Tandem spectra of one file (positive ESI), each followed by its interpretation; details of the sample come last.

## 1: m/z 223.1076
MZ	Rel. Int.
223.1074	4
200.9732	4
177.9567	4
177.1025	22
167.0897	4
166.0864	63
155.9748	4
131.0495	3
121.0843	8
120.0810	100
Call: Glycyl-L-phenylalanine, C11H14N2O3, [M+H]+, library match (level 2). SMILES NCC(=O)NC(Cc1ccccc1)C(=O)O. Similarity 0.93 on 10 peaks. Eluted at 53 s.
Assigned peaks: 223.1074 C11H15N2O3+ precursor | 177.1025 C10H13N2O+ (loss of CH2O2) | 166.0864 C9H12NO2+ (piece *NC(Cc1ccccc1)C(=O)O) | 131.0495 C9H7O+ (loss of C2H8N2O2) | 120.0810 C8H10N+ phenylalanine immonium

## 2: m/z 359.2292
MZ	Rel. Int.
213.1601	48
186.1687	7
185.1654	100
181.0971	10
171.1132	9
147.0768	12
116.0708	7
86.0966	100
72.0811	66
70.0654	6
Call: Ion C16H31N4O5+, likely [M+H]+ of C16H30N4O5; structure open. Confidence 0.99. Eluted at 91 s.
Assigned peaks: 213.1601 C11H21N2O2+ | 185.1654 C10H21N2O+ | 181.0971 C9H13N2O2+ | 171.1132 C8H15N2O2+ | 147.0768 C5H11N2O3+ | 116.0708 C5H10NO2+ | 86.0966 C5H12N+ | 72.0811 C4H10N+ | 70.0654 C4H8N+

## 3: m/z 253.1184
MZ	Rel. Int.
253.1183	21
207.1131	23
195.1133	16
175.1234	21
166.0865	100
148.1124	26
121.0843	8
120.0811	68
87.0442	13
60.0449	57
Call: Level 3: C12H16N2O4 | [M+H]+ | Ser-phe or isomer | NC(CO)C(=O)NC(Cc1ccccc1)C(=O)O. Eluted at 47 s.
Assigned peaks: 253.1183 C12H17N2O4+ precursor | 207.1131 C11H15N2O2+ (loss of CH2O2) | 195.1133 C10H15N2O2+ (loss of C2H2O2) | 166.0865 C9H12NO2+ (loss of C3H5NO2) | 120.0811 C8H10N+ | 60.0449 C2H6NO+

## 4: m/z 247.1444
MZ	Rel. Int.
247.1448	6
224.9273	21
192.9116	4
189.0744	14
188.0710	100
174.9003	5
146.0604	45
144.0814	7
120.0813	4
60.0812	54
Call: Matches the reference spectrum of Hypaphorine. Formula C14H18N2O2, ion [M+H]+, structure C[N+](C)(C)C(Cc1c[nH]c2ccccc12)C(=O)[O-]. Isomers are not excluded. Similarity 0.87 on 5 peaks. Eluted at 92 s.
Assigned peaks: 247.1448 C14H19N2O2+ precursor | 188.0710 C11H10NO2+ (loss of C3H9N) | 146.0604 C9H8NO+ | 144.0814 C10H10N+ | 60.0812 C3H10N+ protonated trimethylamine

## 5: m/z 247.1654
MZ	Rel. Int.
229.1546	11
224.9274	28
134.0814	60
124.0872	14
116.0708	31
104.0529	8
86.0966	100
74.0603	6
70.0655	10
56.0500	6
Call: Ion C11H23N2O4+, likely [M+H]+ of C11H22N2O4; structure open. Confidence 0.98. Eluted at 54 s.
Assigned peaks: 229.1546 C11H21N2O3+ (loss of H2O) | 134.0814 C5H12NO3+ | 116.0708 C5H10NO2+ | 86.0966 C5H12N+ | 74.0603 C3H8NO+ | 70.0655 C4H8N+ | 56.0500 C3H6N+

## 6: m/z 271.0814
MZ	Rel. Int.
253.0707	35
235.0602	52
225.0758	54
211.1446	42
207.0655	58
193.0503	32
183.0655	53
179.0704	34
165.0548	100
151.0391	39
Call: Ion C12H15O7+; neutral C12H14O7, RDBE 6; structure open. Eluted at 52 s.
Assigned peaks: 253.0707 C12H13O6+ (loss of H2O) | 235.0602 C12H11O5+ (loss of 2 H2O) | 225.0758 C11H13O5+ (loss of CH2O2) | 207.0655 C11H11O4+ (loss of CH2O2 + H2O) | 193.0503 C10H9O4+ (loss of C2H6O3) | 183.0655 C9H11O4+ (loss of C3H4O3) | 179.0704 C10H11O3+ (loss of C2H4O4) | 165.0548 C9H9O3+ | 151.0391 C8H7O3+

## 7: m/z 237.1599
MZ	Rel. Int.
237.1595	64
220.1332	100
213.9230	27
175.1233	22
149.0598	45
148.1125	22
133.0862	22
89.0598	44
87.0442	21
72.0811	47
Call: Ion C13H21N2O2+, likely [M+H]+ of C13H20N2O2; structure open. Confidence 0.92. Eluted at 52 s.
Structure candidates for C13H20N2O2 [M+H]+, most likely first: 0.07 N-(4-aminobutyl)-3-(4-hydroxyphenyl)propanimidic acid, NCCCCNC(=O)CCc1ccc(O)cc1 | 0.06 N-(4-aminobutyl)-3-(2-hydroxyphenyl)propanamide, NCCCCNC(=O)CCc1ccccc1O | 0.03 NCCCCNC(=O)CCc1cccc(O)c1 (in silico) | 0.84 other
Assigned peaks: 237.1595 C13H21N2O2+ precursor | 220.1332 C13H18NO2+ (loss of NH3) | 175.1233 C11H15N2+ (loss of C2H6O2) | 149.0598 C9H9O2+ (loss of C4H12N2) | 148.1125 C10H14N+ (loss of C3H7NO2) | 87.0442 C4H7O2+ | 72.0811 C4H10N+

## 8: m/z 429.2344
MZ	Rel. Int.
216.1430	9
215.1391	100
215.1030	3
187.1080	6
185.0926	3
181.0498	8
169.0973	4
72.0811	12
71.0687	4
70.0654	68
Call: Ion C19H33N4O7+, likely [M+H]+ of C19H32N4O7; structure open. Likely class: Polypeptides. Confidence 1.00. Eluted at 86 s.
Structure candidates for C19H32N4O7 [M+H]+, most likely first: 0.22 CC(C)C(N)C(=O)NC(CC(=O)O)C(=O)N1CCCC1C(=O)NC(C(=O)O)C(C)C (in silico) | 0.78 other
Assigned peaks: 215.1391 C10H19N2O3+ | 187.1080 C8H15N2O3+ | 181.0498 C9H9O4+ | 72.0811 C4H10N+ | 70.0654 C4H8N+

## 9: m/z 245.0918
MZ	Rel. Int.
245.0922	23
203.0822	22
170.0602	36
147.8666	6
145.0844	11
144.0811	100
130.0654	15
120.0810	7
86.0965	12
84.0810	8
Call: Composition C13H13N2O3+; not identified further. Confidence 0.98. Eluted at 72 s.
Structure candidates for C13H12N2O3 [M+H]+, most likely first: 0.13 2-[2-(1H-indol-3-yl)-4-oxoazetidin-1-yl]acetic acid, O=C(O)CN1C(=O)CC1c1c[nH]c2ccccc12 | 0.09 O=Cn1c2c(c3ccccc31)CC(C(=O)O)NC2 | 0.78 other
Assigned peaks: 245.0922 C13H13N2O3+ precursor | 203.0822 C11H11N2O2+ (loss of C2H2O) | 170.0602 C11H8NO+ (loss of C2H5NO2) | 144.0811 C10H10N+ | 130.0654 C9H8N+ | 120.0810 C8H10N+

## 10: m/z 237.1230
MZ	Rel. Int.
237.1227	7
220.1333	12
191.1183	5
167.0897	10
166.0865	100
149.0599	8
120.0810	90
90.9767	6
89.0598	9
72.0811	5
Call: Composition C12H17N2O3+; not identified further. Confidence 1.00. Eluted at 56 s.
Structure candidates for C12H16N2O3 [M+H]+, most likely first: 0.29 Ala-phe, CC(N)C(=O)NC(Cc1ccccc1)C(=O)O | 0.08 2-(ethylcarbamoylamino)-3-phenylpropanoic acid, CCNC(=O)NC(Cc1ccccc1)C(=O)O | 0.03 beta-Ala-Phe, NCCC(=O)NC(Cc1ccccc1)C(=O)O | 0.60 other
Assigned peaks: 237.1227 C12H17N2O3+ precursor | 191.1183 C11H15N2O+ (loss of CH2O2) | 166.0865 C9H12NO2+ (loss of C3H5NO) | 149.0599 C9H9O2+ (loss of C3H8N2O) | 120.0810 C8H10N+ | 72.0811 C4H10N+

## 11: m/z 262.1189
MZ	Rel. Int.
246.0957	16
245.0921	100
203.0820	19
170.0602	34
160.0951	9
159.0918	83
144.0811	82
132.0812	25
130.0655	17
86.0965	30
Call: Putatively Trp-gly (C13H15N3O3, [M+H]+): NC(Cc1c[nH]c2ccccc12)C(=O)NCC(=O)O. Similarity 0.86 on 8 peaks. Eluted at 72 s.
Assigned peaks: 245.0921 C13H13N2O3+ (loss of NH3) | 203.0820 C11H11N2O2+ (loss of C2H5NO) | 170.0602 C11H8NO+ (loss of C2H8N2O2) | 159.0918 C10H11N2+ tryptophan immonium | 144.0811 C10H10N+ | 132.0812 C9H10N+ (piece *Cc1c[nH]c2ccccc12) | 130.0655 C9H8N+ indolylmethyl (quinolinium)

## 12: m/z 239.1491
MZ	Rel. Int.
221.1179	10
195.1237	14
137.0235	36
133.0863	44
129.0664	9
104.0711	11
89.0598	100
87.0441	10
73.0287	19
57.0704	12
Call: Ion C10H23O6+, likely [M+H]+ of C10H22O6; structure open. Confidence 0.93. Eluted at 69 s.
Structure candidates for C10H22O6 [M+H]+, most likely first: 0.44 pentaethylene glycol, OCCOCCOCCOCCOCCO | 0.56 other
Assigned peaks: 195.1237 C8H19O5+ (loss of C2H4O) | 133.0863 C6H13O3+ | 89.0598 C4H9O2+ | 87.0441 C4H7O2+ | 73.0287 C3H5O2+ | 57.0704 C4H9+

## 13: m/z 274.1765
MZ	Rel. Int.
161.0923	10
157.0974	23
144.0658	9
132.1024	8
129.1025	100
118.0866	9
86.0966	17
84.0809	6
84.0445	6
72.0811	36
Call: Ion C12H24N3O4+, likely [M+H]+ of C12H23N3O4; structure open. Confidence 0.96. Eluted at 46 s.
Structure candidates for C12H23N3O4 [M+H]+, most likely first: 0.45 Gly-Val-Val, CC(C)C(NC(=O)C(NC(=O)CN)C(C)C)C(=O)O | 0.05 Val-Gly-Val, CC(C)C(N)C(=O)NCC(=O)NC(C(=O)O)C(C)C | 0.50 other
Assigned peaks: 161.0923 C6H13N2O3+ | 157.0974 C7H13N2O2+ | 144.0658 C6H10NO3+ | 132.1024 C6H14NO2+ | 129.1025 C6H13N2O+ | 118.0866 C5H12NO2+ | 86.0966 C5H12N+ | 84.0809 C5H10N+ | 84.0445 C4H6NO+ | 72.0811 C4H10N+

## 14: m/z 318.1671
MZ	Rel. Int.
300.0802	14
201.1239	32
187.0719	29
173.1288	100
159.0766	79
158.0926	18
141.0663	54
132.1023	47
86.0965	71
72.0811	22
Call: Ion C13H24N3O6+, likely [M+H]+ of C13H23N3O6; structure open. Confidence 0.96. Eluted at 49 s.
Assigned peaks: 201.1239 C9H17N2O3+ | 187.0719 C7H11N2O4+ | 173.1288 C8H17N2O2+ | 159.0766 C6H11N2O3+ | 158.0926 C6H12N3O2+ | 141.0663 C6H9N2O2+ | 132.1023 C6H14NO2+ | 86.0965 C5H12N+ | 72.0811 C4H10N+

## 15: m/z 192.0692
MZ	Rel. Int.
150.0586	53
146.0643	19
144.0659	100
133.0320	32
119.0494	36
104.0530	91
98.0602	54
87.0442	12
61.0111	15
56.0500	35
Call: Formula C7H13NO3S, ion [M+H]+. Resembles N-acetyl-dl-methionine (CSCCC(NC(C)=O)C(=O)O) but not peak for peak; possibly an isomer. Alternative with the same formula: CCCC(=O)NC(CS)C(=O)O. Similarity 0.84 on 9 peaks. Eluted at 66 s.
Assigned peaks: 150.0586 C5H12NO2S+ (loss of C2H2O) | 146.0643 C6H12NOS+ (loss of CH2O2) | 144.0659 C6H10NO3+ (loss of CH4S) | 133.0320 C5H9O2S+ (loss of C2H5NO) | 104.0530 C4H10NS+ (loss of C3H4O3) | 98.0602 C5H8NO+ (loss of C2H6O2S) | 61.0111 C2H5S+ | 56.0500 C3H6N+

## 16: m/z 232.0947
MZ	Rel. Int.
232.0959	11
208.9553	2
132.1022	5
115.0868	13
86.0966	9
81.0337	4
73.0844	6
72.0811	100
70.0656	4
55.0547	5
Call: Composition C11H15NNaO3+; not identified further. Another ion of the same compound would help confirm this. Confidence 0.97. Eluted at 73 s.
Assigned peaks: 232.0959 C11H15NNaO3+ precursor | 86.0966 C5H12N+ | 72.0811 C4H10N+ | 55.0547 C4H7+

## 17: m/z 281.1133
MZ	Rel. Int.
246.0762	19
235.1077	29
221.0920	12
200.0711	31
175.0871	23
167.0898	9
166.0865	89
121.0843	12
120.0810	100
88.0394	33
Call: [M+H]+, C13H16N2O5, NC(CC(=O)O)C(=O)NC(Cc1ccccc1)C(=O)O, Asp-Phe [level 2] Stereochemistry is not determined. Eluted at 63 s.
Assigned peaks: 246.0762 C13H12NO4+ (loss of H2O + NH3) | 235.1077 C12H15N2O3+ (loss of CH2O2) | 221.0920 C11H13N2O3+ (piece *C(N)C(=O)NC(Cc1ccccc1)C(=O)O) | 200.0711 C12H10NO2+ (loss of CH7NO3) | 175.0871 C10H11N2O+ | 166.0865 C9H12NO2+ (piece *NC(Cc1ccccc1)C(=O)O) | 120.0810 C8H10N+ phenylalanine immonium | 88.0394 C3H6NO2+

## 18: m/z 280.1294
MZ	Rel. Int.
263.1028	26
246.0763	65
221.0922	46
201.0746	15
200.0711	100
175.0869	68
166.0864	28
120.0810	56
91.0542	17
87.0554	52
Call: C13H17N3O4, seen as [M+H]+. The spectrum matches asparaginyl-phenylalanine, NC(=O)CC(N)C(=O)NC(Cc1ccccc1)C(=O)O (MSI level 2). Isomers are not excluded. Eluted at 51 s.
Assigned peaks: 263.1028 C13H15N2O4+ (loss of NH3) | 221.0922 C11H13N2O3+ (piece *C(N)C(=O)NC(Cc1ccccc1)C(=O)O) | 200.0711 C12H10NO2+ (loss of CH8N2O2) | 175.0869 C10H11N2O+ | 166.0864 C9H12NO2+ (piece *NC(Cc1ccccc1)C(=O)O) | 120.0810 C8H10N+ phenylalanine immonium | 91.0542 C7H7+ benzyl/tropylium | 87.0554 C3H7N2O+

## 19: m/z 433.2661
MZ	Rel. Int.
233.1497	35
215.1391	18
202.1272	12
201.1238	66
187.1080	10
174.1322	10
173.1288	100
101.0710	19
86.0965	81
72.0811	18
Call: Ion C19H37N4O7+, likely [M+H]+ of C19H36N4O7; structure open. Confidence 0.97. Eluted at 89 s.
Structure candidates for C19H36N4O7 [M+H]+, most likely first: 0.08 CC(C)CC(NC(=O)C(NC(=O)C(N)C(C)O)C(C)C)C(=O)NC(C(=O)O)C(C)O (in silico) | 0.03 CCC(C)C(NC(=O)C(NC(=O)C(N)C(C)O)C(C)C)C(=O)NC(C(=O)O)C(C)O (in silico) | 0.89 other
Assigned peaks: 233.1497 C10H21N2O4+ | 215.1391 C10H19N2O3+ | 201.1238 C9H17N2O3+ | 187.1080 C8H15N2O3+ | 173.1288 C8H17N2O2+ | 101.0710 C4H9N2O+ | 86.0965 C5H12N+ | 72.0811 C4H10N+

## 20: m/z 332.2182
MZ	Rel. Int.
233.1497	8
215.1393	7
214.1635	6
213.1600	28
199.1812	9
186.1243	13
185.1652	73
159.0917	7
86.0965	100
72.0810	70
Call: Ion C15H30N3O5+, likely [M+H]+ of C15H29N3O5; structure open. Confidence 0.98. Eluted at 45 s.
Structure candidates for C15H29N3O5 [M+H]+, most likely first: 0.09 Leu-Val-Thr, CC(C)CC(N)C(=O)NC(C(=O)NC(C(=O)O)C(C)O)C(C)C | 0.03 Ile-Val-Thr, CCC(C)C(N)C(=O)NC(C(=O)NC(C(=O)O)C(C)O)C(C)C | 0.88 other
Assigned peaks: 233.1497 C10H21N2O4+ (loss of C5H9NO) | 215.1393 C10H19N2O3+ | 213.1600 C11H21N2O2+ | 199.1812 C11H23N2O+ | 186.1243 C8H16N3O2+ | 185.1652 C10H21N2O+ | 159.0917 C10H11N2+ | 86.0965 C5H12N+ | 72.0810 C4H10N+

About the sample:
Sample origin: Homo sapiens
Mass spectrometer: Q Exactive
Preparation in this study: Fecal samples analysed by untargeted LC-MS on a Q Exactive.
Clinical group: inflammatory bowel disease
Material: feces
Title: IBD Stool Samples Metabolomics
